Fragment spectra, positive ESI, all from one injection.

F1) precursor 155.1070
155.1063 / 9999 "C9H15O2+ precursor"
95.0850 / 4416 "C7H11+ loss of C2H4O2"
137.0959 / 2440 "C9H13O+ loss of H2O"
109.1013 / 2234 "C8H13+ loss of CH2O2"
119.0847 / 1850 "C9H11+ loss of 2 H2O"
127.1098 / 1251
99.0434 / 1075 "C5H7O2+ loss of C4H8"
95.0491 / 962 "C6H7O+ loss of C3H8O"
138.1017 / 910
126.0163 / 786
101.0605 / 672 "C5H9O2+ loss of C4H6"
129.0694 / 672
93.0705 / 651 "C7H9+ loss of C2H6O2"
99.0799 / 631 "C6H11O+ loss of C3H4O"
105.0395 / 631
99.9821 / 610
100.0846 / 600
111.0810 / 600 "C7H11O+ loss of C2H4O"
-> Ion C9H15O2+, likely [M+H]+ of C9H14O2; structure open. (p = 0.94). Observed at 228 s.
Structure candidates for C9H14O2 [M+H]+, most likely first: Octahydrocoumarin, trans-(-)-, O=C1CCC2CCCCC2O1, p=33%; 5-pent-1-enyloxolan-2-one, CCCC=CC1CCC(=O)O1, p=18%; 5-(3-methylbut-1-enyl)oxolan-2-one, CC(C)C=CC1CCC(=O)O1, p=5%; 5-(2,2-dimethylcyclopropyl)oxolan-2-one, CC1(C)CC1C1CCC(=O)O1, p=3%; not listed, p=41%

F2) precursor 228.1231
149.0592 / 9999 "C9H9O2+ loss of C2H9NO2"
211.0975 / 5488 "C11H15O4+ loss of NH3"
105.0329 / 3286 "C7H5O+ loss of C4H13NO3"
150.0621 / 3051
210.1572 / 1437
191.1105 / 942
93.0696 / 907 "C7H9+ loss of C4H9NO4"
149.0925 / 871
89.9096 / 860
114.0929 / 848
139.1152 / 848
133.1251 / 813
153.0853 / 778
169.1259 / 778
133.1008 / 742 "C10H13+ loss of CH5NO4"
159.9614 / 742
180.0684 / 730
209.1568 / 730
-> Ion formula C11H18NO4+; adduct and structure open. (p = 0.97). Observed at 58 s.

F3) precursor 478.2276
133.0493 / 9999 "C5H9O4+"
115.0383 / 8608 "C5H7O3+"
107.0487 / 4567 "C7H7O+"
259.0819 / 4399 "C11H15O7+"
459.2746 / 4348
150.0766 / 4336 "C5H12NO4+"
263.1277 / 3691
315.1225 / 3574 "C18H19O5+ loss of C3H17NO6"
191.1046 / 3496
209.1175 / 3432 "C12H17O3+"
233.0785 / 3405
149.0960 / 3200 "C10H13O+"
476.3050 / 3083
97.0272 / 3059
137.0596 / 2890 "C8H9O2+"
478.2266 / 2553 "C21H36NO11+ precursor"
85.0284 / 2490 "C4H5O2+"
149.0596 / 2413 "C9H9O2+"
-> Ion formula C21H36NO11+; adduct and structure open. (p = 0.92). Observed at 158 s.

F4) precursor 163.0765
163.0762 / 9999 "C10H11O2+ precursor"
105.0336 / 6728 "C7H5O+ loss of C3H6O"
106.0371 / 417
91.0539 / 83
-> Ion formula C10H11O2+; adduct and structure open. May be an in-source fragment. (p = 1.00). Observed at 245 s.

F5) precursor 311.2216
293.2115 / 9999 "C18H29O3+ loss of H2O"
193.1564 / 5820
211.1693 / 5327 "C13H23O2+ loss of C5H8O2"
311.2184 / 4221 "C18H31O4+ precursor"
295.1911 / 4121 "C17H27O4+ loss of CH4"
209.1176 / 3740 "C12H17O3+ loss of C6H14O"
127.1107 / 3442 "C8H15O+ loss of C10H16O3"
123.0785 / 2464
294.2163 / 2464
276.2016 / 2450
295.1317 / 2422
275.1991 / 2323 "C18H27O2+ loss of 2 H2O"
169.1219 / 2308 "C10H17O2+ loss of C8H14O2"
107.0862 / 2224 "C8H11+"
293.1698 / 1997
155.1062 / 1982 "C9H15O2+ loss of C9H16O2"
237.0895 / 1969
99.0796 / 1827 "C6H11O+"
-> Ion formula C18H31O4+; adduct and structure open. (p = 0.94). Observed at 233 s.

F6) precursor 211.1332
149.0607 / 9999 "C9H9O2+ loss of C3H10O"
105.0332 / 3034 "C7H5O+ loss of C5H14O2"
123.0813 / 1373 "C8H11O+ loss of C4H8O2"
95.0854 / 1352 "C7H11+ loss of C5H8O3"
106.0360 / 1299
150.0630 / 1256
151.1045 / 1214
133.0998 / 788
169.0497 / 788
183.0925 / 788
108.0598 / 735
151.0728 / 713
195.1352 / 713
168.0406 / 703
193.0795 / 703
107.0896 / 692
97.0973 / 671
165.0904 / 660 "C10H13O2+ loss of C2H6O"
-> Ion formula C12H19O3+; adduct and structure open. (p = 0.99). Observed at 175 s.

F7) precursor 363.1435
167.0700 / 9999 "C9H11O3+ loss of C10H12O4"
181.0511 / 2160
345.1336 / 1512 "C19H21O6+ loss of H2O"
163.0769 / 1437
164.0783 / 1238
182.0536 / 1120
333.1347 / 933 "C18H21O6+ loss of CH2O"
346.1422 / 917
343.1044 / 660
125.0965 / 654 "C8H13O+"
313.1061 / 643 "C18H17O5+ loss of CH6O2"
301.1075 / 622 "C17H17O5+ loss of C2H6O2"
165.0546 / 520 "C9H9O3+ loss of C10H14O4"
105.0359 / 515
327.1778 / 509
329.1570 / 482
181.0826 / 477
198.0841 / 467
-> Ion formula C19H23O7+; adduct and structure open. (p = 0.97). Observed at 175 s.

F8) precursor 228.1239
149.0594 / 9999 "C9H9O2+ loss of C2H9NO2"
211.0954 / 3967 "C11H15O4+ loss of NH3"
105.0333 / 1802 "C7H5O+ loss of C4H13NO3"
149.1293 / 1463
151.0752 / 1173 "C9H11O2+ loss of C2H7NO2"
95.0475 / 980
193.1217 / 895
151.1094 / 882
175.0858 / 846
103.0382 / 810 "C4H7O3+ loss of C7H11NO"
99.0441 / 786 "C5H7O2+ loss of C6H11NO2"
212.1000 / 786
210.1902 / 774
150.0657 / 726
109.0622 / 689
210.1613 / 689
213.0762 / 689
191.0994 / 677
-> Ion formula C11H18NO4+; adduct and structure open. (p = 0.97). Observed at 98 s.

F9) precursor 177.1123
141.0913 / 9999 "C8H13O2+ loss of 2 H2O"
177.1101 / 3169 "C8H17O4+ precursor"
97.0650 / 2486 "C6H9O+ loss of C2H8O3"
159.0983 / 2246
160.1057 / 2152
123.0806 / 1671 "C8H11O+ loss of 3 H2O"
143.1076 / 1431
147.0442 / 1110
165.0724 / 936
149.0662 / 882
95.0813 / 856
99.0421 / 856
130.0671 / 802
158.0025 / 788
124.9962 / 775
142.0932 / 762
136.9897 / 695
81.0683 / 655
-> Ion C8H17O4+, likely [M+H]+ of C8H16O4; structure open. (p = 0.93). Observed at 67 s.

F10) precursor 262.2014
227.1648 / 9999 "C13H23O3+ loss of H2O + NH3"
209.1529 / 4440 "C13H21O2+ loss of 2 H2O + NH3"
127.1112 / 3427 "C8H15O+ loss of C5H13NO3"
227.1276 / 1753
191.1425 / 1673 "C13H19O+ loss of H9NO3"
245.1393 / 1550
228.1675 / 1153
109.1003 / 1110 "C8H13+ loss of C5H15NO4"
123.0789 / 834
189.1116 / 809 "C9H17O4+ loss of C4H11N"
151.1119 / 742 "C10H15O+ loss of C3H13NO3"
262.2005 / 716 "C13H28NO4+ precursor"
149.1335 / 677
125.0949 / 603
97.0987 / 563
173.1322 / 517 "C13H17+ loss of H11NO4"
227.2077 / 511
167.1417 / 507
-> Ion C13H28NO4+, likely [M+NH4]+ of C13H24O4; structure open. (p = 0.94). Observed at 178 s.

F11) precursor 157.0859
83.0846 / 9999 "C6H11+ loss of C2H2O3"
111.0798 / 7944 "C7H11O+ loss of CH2O2"
157.0845 / 6108 "C8H13O3+ precursor"
139.0756 / 3672 "C8H11O2+ loss of H2O"
129.0907 / 3418 "C7H13O2+ loss of CO"
139.9791 / 2658
95.0864 / 2279 "C7H11+ loss of CH2O3"
113.0967 / 2279 "C7H13O+ loss of CO2"
121.0671 / 2247
130.0624 / 2152
97.0658 / 2025 "C6H9O+ loss of C2H4O2"
141.0961 / 2025
141.0630 / 1582
84.0882 / 1550
104.9069 / 1550
142.9866 / 1518
109.8461 / 1361
113.9590 / 1329
-> Ion formula C8H13O3+; adduct and structure open. (p = 0.99). Observed at 161 s.

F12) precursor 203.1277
203.1283 / 9999 "C10H19O4+ precursor"
185.1165 / 2497 "C10H17O3+ loss of H2O"
139.1116 / 2303 "C9H15O+ loss of CH2O2 + H2O"
121.1005 / 1008 "C9H13+ loss of CH6O4"
187.1320 / 680
93.0690 / 582 "C7H9+ loss of C3H10O4"
97.0644 / 582 "C6H9O+ loss of C4H10O3"
97.1003 / 456 "C7H13+ loss of C3H6O4"
122.1027 / 305
140.1141 / 274
157.1238 / 269
111.1150 / 264
131.0853 / 215 "C10H11+ loss of H8O4"
123.1156 / 197
84.9327 / 185
186.1215 / 185
141.1198 / 182
149.0991 / 182
-> Ion C10H19O4+, likely [M+H]+ of C10H18O4; structure open. (p = 0.95). Observed at 215 s.
Structure candidates for C10H18O4 [M+H]+, most likely first: Sebacic acid, O=C(O)CCCCCCCCC(=O)O, p=49%; not listed, p=51%

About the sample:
Source: Homo sapiens
MS platform: maXis
Preparation in this study: Swabs of body sites and surfboard extracted; C18 reversed-phase LC-MS in positive mode on a maXis QTOF.
This injection: method: C18 reversed phase, positive mode, maXis; material: surfboard surface swab
Data set: Surferbiome Ireland
Tags: surfer, american gut
